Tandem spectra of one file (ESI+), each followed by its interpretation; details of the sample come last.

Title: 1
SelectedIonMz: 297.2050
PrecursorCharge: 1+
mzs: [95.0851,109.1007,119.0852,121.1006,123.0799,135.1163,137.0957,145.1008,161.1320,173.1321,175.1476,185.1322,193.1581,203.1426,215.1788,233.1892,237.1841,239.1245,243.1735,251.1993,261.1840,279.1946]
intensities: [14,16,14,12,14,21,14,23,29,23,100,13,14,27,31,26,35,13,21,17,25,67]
ann: ["C7H11+","C8H13+","C9H11+","C9H13+",null,"C10H15+","C9H13O+","C11H13+","C12H17+",null,"C13H19+","C14H17+","C13H21O+","C14H19O+","C16H23+","C16H25O+","C15H25O2+",null,"C17H23O+","C16H27O2+","C17H25O2+","C17H27O3+"]
Assignment: The ion is C17H29O4+. tR 455 s.

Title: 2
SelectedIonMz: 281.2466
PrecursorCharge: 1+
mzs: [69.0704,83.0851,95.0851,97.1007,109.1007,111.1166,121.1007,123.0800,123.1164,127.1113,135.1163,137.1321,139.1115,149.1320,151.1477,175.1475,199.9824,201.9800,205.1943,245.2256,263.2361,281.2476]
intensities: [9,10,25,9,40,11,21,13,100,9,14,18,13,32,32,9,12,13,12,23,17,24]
ann: ["C5H9+","C6H11+","C7H11+","C7H13+","C8H13+","C8H15+","C9H13+",null,"C9H15+","C8H15O+","C10H15+","C10H17+","C9H15O+","C11H17+","C11H19+",null,null,null,"C15H25+","C18H29+","C18H31O+","precursor"]
Assignment: The ion is C18H33O2+. tR 570 s.

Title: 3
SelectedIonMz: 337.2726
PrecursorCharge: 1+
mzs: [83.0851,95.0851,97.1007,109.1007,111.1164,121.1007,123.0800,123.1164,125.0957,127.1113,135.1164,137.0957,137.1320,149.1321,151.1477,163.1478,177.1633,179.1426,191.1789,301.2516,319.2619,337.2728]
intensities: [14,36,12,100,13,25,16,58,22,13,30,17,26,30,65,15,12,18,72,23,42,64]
ann: ["C6H11+","C7H11+","C7H13+","C8H13+","C8H15+","C9H13+",null,"C9H15+","C8H13O+","C8H15O+","C10H15+","C9H13O+","C10H17+","C11H17+","C11H19+","C12H19+","C13H21+","C12H19O+","C14H23+","C21H33O+","C21H35O2+","precursor"]
Assignment: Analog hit: FA 20:2;O | [M+H-H2O]+ | delta +30.0106 | +CH2O. That gives C21H37O3+. The formula is firmer than the structure. tR 569 s.

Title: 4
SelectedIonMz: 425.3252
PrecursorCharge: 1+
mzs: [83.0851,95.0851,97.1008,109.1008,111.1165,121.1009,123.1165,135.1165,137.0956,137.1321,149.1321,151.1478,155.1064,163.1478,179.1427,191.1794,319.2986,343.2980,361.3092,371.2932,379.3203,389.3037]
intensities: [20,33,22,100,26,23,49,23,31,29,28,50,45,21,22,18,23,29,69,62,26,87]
ann: ["C6H11+","C7H11+","C7H13+","C8H13+","C8H15+","C9H13+","C9H15+","C10H15+","C9H13O+","C10H17+","C11H17+","C11H19+","C9H15O2+","C12H19+","C12H19O+","C14H23+","C22H39O+","C24H39O+","C24H41O2+","C25H39O2+","C24H43O3+","C25H41O3+"]
Assignment: C25H45O5+; most likely C25H44O5 as [M+H]+. No structure assigned. tR 592 s.

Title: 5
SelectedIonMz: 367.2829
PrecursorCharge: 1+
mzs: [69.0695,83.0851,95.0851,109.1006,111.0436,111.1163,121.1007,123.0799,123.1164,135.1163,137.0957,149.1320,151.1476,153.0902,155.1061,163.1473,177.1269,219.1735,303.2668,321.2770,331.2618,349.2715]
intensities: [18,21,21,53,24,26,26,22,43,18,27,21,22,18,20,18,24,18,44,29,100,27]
ann: ["C5H9+","C6H11+","C7H11+","C8H13+","C6H7O2+","C8H15+","C9H13+",null,"C9H15+","C10H15+","C9H13O+","C11H17+","C11H19+","C9H13O2+","C9H15O2+","C12H19+","C12H17O+","C15H23O+","C21H35O+","C21H37O2+","C22H35O2+","C22H37O3+"]
Assignment: The ion is C22H39O4+. tR 561 s.

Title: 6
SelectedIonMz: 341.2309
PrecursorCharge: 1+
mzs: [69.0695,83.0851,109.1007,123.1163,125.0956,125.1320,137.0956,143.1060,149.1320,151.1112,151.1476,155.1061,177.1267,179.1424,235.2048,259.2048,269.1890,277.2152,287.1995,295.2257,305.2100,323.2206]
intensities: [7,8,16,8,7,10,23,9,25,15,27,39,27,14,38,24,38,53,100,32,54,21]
ann: ["C5H9+","C6H11+","C8H13+","C9H15+","C8H13O+","C9H17+","C9H13O+","C8H15O2+","C11H17+","C10H15O+","C11H19+","C9H15O2+","C12H17O+","C12H19O+","C16H27O+","C18H27O+","C19H25O+","C18H29O2+","C19H27O2+","C18H31O3+","C19H29O3+","C19H31O4+"]
Assignment: The ion is C19H33O5+. tR 486 s.

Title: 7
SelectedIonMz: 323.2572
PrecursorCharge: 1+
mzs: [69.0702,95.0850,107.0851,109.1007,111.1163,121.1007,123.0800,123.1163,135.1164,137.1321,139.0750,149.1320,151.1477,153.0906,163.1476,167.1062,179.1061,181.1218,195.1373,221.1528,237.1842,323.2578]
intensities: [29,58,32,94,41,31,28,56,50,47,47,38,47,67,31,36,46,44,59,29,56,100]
ann: ["C5H9+","C7H11+","C8H11+","C8H13+","C8H15+","C9H13+",null,"C9H15+","C10H15+","C10H17+","C8H11O2+","C11H17+","C11H19+","C9H13O2+","C12H19+","C10H15O2+","C11H15O2+","C11H17O2+","C12H19O2+","C14H21O2+","C15H25O2+","precursor"]
Assignment: The ion is C20H35O3+. tR 545 s.

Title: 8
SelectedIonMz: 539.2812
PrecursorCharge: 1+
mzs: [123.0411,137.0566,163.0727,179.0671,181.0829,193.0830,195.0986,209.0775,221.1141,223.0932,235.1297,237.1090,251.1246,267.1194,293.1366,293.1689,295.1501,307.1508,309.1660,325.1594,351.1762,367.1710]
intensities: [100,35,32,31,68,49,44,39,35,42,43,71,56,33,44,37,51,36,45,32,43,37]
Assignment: No annotation. tR 470 s.

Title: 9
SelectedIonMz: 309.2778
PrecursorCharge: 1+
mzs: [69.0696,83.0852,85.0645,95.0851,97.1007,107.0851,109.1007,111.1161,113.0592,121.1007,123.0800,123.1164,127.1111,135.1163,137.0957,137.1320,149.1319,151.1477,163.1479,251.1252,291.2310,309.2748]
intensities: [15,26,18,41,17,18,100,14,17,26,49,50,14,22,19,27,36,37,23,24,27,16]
ann: ["C5H9+","C6H11+","C5H9O+","C7H11+","C7H13+","C8H11+","C8H13+","C8H15+","C6H9O2+","C9H13+",null,"C9H15+","C8H15O+","C10H15+","C9H13O+","C10H17+","C11H17+","C11H19+","C12H19+",null,null,"precursor"]
Assignment: C20H37O2+; most likely C20H36O2 as [M+H]+. No structure assigned. tR 574 s.

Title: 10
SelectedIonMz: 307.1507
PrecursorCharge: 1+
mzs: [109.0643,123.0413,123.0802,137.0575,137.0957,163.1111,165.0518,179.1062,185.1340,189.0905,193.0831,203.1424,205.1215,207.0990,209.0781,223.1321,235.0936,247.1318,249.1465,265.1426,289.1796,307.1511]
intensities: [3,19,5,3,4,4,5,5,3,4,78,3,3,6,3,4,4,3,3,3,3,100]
ann: [null,null,null,"C6H10NaO2+","C9H13O+","C11H15O+","C7H10NaO3+","C11H15O2+",null,"C12H13O2+","C9H14NaO3+","C14H19O+",null,"C10H16NaO3+","C9H14NaO4+","C13H19O3+","C11H16NaO4+",null,null,null,null,"precursor"]
Assignment: C15H24NaO5+; most likely C15H24O5 as [M+Na]+. No structure assigned. tR 398 s.

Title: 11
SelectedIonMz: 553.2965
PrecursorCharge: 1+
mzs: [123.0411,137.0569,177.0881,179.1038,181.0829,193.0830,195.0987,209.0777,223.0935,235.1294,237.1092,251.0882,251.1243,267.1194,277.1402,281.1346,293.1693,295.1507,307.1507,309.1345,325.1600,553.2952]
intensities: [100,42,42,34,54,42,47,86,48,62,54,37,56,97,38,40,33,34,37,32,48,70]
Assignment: Unknown. tR 476 s.

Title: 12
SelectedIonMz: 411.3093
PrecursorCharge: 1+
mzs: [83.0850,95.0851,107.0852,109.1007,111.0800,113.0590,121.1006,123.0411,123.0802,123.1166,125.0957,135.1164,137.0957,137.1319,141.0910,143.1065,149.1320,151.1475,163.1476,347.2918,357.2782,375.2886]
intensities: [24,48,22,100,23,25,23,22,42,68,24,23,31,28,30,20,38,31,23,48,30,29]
ann: ["C6H11+","C7H11+","C8H11+","C8H13+","C7H11O+","C6H9O2+","C9H13+",null,null,"C9H15+","C8H13O+","C10H15+","C9H13O+","C10H17+","C8H13O2+","C8H15O2+","C11H17+","C11H19+","C12H19+","C23H39O2+","C24H37O2+","C24H39O3+"]
Assignment: C24H43O5+; most likely C24H42O5 as [M+H]+. No structure assigned. tR 574 s.

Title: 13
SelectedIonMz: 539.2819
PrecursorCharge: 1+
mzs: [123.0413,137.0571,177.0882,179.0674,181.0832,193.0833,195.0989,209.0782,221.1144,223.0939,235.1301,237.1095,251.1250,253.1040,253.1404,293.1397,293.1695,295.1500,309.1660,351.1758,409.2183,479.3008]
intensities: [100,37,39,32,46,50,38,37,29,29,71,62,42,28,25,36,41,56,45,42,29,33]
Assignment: No confident match or formula. tR 504 s.

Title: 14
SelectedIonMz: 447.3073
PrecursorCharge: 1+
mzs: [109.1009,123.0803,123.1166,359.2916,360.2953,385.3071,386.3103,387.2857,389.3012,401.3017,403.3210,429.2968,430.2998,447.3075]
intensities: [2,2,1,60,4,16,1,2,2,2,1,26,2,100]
ann: [null,null,null,null,null,"C24H42NaO2+",null,null,null,null,null,"C25H42NaO4+",null,"precursor"]
Assignment: C25H44NaO5+; most likely C25H44O5 as [M+Na]+. No structure assigned. tR 588 s.

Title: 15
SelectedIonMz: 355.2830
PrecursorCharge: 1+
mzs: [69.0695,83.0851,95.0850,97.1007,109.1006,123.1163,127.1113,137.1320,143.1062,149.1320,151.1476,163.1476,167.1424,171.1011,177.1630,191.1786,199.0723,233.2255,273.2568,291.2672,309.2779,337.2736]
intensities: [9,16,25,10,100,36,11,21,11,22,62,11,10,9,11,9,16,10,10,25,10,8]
ann: ["C5H9+","C6H11+","C7H11+","C7H13+","C8H13+","C9H15+","C8H15O+","C10H17+","C8H15O2+","C11H17+","C11H19+","C12H19+","C11H19O+","C9H15O3+","C13H21+","C14H23+",null,"C17H29+","C20H33+","C20H35O+","C20H37O2+","C21H37O3+"]
Assignment: C21H39O4+; most likely C21H38O4 as [M+H]+. No structure assigned. tR 568 s.

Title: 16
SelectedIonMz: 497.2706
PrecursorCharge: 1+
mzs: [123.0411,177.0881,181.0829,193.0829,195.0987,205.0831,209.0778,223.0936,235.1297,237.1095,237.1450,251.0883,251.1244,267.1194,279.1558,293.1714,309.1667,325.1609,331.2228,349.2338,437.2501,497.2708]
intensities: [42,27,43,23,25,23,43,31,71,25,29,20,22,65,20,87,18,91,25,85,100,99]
ann: [null,"C9H14NaO2+","C8H14NaO3+","C9H14NaO3+","C9H16NaO3+","C10H14NaO3+","C9H14NaO4+","C10H16NaO4+","C12H20NaO3+","C11H18NaO4+","C12H22NaO3+","C11H16NaO5+","C12H20NaO4+","C12H20NaO5+","C14H24NaO4+","C15H26NaO4+",null,"C15H26NaO6+","C19H32NaO3+",null,"C22H38NaO7+","precursor"]
Assignment: C24H42NaO9+; most likely C24H42O9 as [M+Na]+. No structure assigned. tR 424 s.

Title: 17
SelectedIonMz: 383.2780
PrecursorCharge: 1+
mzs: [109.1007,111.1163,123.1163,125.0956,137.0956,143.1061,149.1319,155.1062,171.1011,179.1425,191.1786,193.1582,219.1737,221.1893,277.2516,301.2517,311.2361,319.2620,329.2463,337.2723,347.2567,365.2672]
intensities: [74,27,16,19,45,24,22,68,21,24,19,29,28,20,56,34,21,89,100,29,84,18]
ann: ["C8H13+","C8H15+","C9H15+","C8H13O+","C9H13O+","C8H15O2+","C11H17+","C9H15O2+","C9H15O3+","C12H19O+","C14H23+","C13H21O+","C15H23O+","C15H25O+","C19H33O+","C21H33O+","C22H31O+","C21H35O2+","C22H33O2+","C21H37O3+","C22H35O3+","C22H37O4+"]
Assignment: C22H39O5+; most likely C22H38O5 as [M+H]+. No structure assigned. tR 547 s.

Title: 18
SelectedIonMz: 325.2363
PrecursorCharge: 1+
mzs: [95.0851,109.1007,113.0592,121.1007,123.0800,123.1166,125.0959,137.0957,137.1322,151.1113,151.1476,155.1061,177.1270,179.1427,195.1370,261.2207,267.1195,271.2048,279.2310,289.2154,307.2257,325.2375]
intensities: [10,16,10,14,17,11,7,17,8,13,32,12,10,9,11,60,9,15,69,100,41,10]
ann: ["C7H11+","C8H13+","C6H9O2+","C9H13+",null,"C9H15+","C8H13O+","C9H13O+","C10H17+","C10H15O+","C11H19+","C9H15O2+","C12H17O+","C12H19O+","C12H19O2+","C18H29O+",null,"C19H27O+","C18H31O2+","C19H29O2+","C19H31O3+","precursor"]
Assignment: C19H33O4+; most likely C19H32O4 as [M+H]+. No structure assigned. tR 537 s.

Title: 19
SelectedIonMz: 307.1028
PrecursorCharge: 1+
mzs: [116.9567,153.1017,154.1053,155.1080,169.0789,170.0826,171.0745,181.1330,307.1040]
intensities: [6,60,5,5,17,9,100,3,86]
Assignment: Not annotated. tR 560 s.

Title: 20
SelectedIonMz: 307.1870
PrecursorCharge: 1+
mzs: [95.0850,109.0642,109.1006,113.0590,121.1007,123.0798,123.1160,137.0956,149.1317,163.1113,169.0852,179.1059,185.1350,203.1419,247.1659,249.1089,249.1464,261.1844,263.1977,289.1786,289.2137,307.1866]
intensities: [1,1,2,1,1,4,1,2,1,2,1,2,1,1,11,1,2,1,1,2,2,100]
ann: ["C7H11+","C7H9O+","C8H13+","C6H9O2+","C9H13+",null,"C9H15+","C9H13O+","C11H17+","C11H15O+","C9H13O3+","C11H15O2+",null,"C14H19O+","C14H24NaO2+","C12H18NaO4+",null,null,"C15H28NaO2+","C16H26NaO3+",null,"precursor"]
Assignment: C16H28NaO4+; most likely C16H28O4 as [M+Na]+. No structure assigned. tR 492 s.

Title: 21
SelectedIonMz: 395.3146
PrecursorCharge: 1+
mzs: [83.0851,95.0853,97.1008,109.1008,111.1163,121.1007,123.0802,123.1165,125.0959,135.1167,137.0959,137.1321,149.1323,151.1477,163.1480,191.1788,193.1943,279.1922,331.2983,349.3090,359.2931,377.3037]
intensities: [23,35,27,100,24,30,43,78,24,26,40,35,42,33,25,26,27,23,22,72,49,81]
ann: ["C6H11+","C7H11+","C7H13+","C8H13+","C8H15+","C9H13+",null,"C9H15+","C8H13O+","C10H15+","C9H13O+","C10H17+","C11H17+","C11H19+","C12H19+","C14H23+","C14H25+",null,"C23H39O+","C23H41O2+","C24H39O2+","C24H41O3+"]
Assignment: The ion is C24H43O4+. tR 588 s.

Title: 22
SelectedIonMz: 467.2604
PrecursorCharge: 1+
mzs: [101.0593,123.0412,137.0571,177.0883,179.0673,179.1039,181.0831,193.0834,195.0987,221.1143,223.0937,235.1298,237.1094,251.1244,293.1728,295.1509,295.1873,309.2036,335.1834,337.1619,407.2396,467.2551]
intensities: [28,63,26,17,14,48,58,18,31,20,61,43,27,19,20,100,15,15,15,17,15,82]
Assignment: Not annotated. tR 480 s.

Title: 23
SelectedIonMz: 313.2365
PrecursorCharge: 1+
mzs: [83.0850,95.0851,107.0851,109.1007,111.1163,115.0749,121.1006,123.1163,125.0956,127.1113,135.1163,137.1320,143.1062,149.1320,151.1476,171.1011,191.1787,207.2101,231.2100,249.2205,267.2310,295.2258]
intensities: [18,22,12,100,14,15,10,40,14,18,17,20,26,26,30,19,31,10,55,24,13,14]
ann: ["C6H11+","C7H11+","C8H11+","C8H13+","C8H15+","C6H11O2+","C9H13+","C9H15+","C8H13O+","C8H15O+","C10H15+","C10H17+","C8H15O2+","C11H17+","C11H19+","C9H15O3+","C14H23+","C15H27+","C17H27+","C17H29O+","C17H31O2+","C18H31O3+"]
Assignment: The ion is C18H33O4+. tR 512 s.

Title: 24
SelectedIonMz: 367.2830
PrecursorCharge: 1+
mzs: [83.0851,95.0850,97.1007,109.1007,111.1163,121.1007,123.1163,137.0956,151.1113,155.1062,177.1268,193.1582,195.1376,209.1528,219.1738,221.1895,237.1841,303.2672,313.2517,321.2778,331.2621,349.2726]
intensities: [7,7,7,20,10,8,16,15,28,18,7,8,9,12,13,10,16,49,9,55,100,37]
ann: ["C6H11+","C7H11+","C7H13+","C8H13+","C8H15+","C9H13+","C9H15+","C9H13O+","C10H15O+","C9H15O2+","C12H17O+","C13H21O+","C12H19O2+","C13H21O2+","C15H23O+","C15H25O+","C15H25O2+","C21H35O+","C22H33O+","C21H37O2+","C22H35O2+","C22H37O3+"]
Assignment: The ion is C22H39O4+. tR 582 s.

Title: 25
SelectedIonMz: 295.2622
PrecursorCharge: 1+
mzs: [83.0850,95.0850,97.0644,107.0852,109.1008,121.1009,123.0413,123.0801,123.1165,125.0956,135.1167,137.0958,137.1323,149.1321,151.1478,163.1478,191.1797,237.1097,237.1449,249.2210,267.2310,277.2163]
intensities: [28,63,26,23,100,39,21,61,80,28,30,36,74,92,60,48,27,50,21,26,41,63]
ann: ["C6H11+","C7H11+","C6H9O+","C8H11+","C8H13+","C9H13+",null,null,"C9H15+","C8H13O+","C10H15+","C9H13O+","C10H17+","C11H17+","C11H19+","C12H19+","C14H23+",null,null,"C17H29O+","C17H31O2+",null]
Assignment: The ion is C19H35O2+. tR 585 s.

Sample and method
Mass spectrometer: LTQ Orbitrap Elite
Study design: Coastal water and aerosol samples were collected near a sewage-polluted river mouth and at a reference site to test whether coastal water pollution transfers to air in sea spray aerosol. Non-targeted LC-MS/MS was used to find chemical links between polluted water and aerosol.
Material: sea spray aerosol on filter
Run type: standard
Data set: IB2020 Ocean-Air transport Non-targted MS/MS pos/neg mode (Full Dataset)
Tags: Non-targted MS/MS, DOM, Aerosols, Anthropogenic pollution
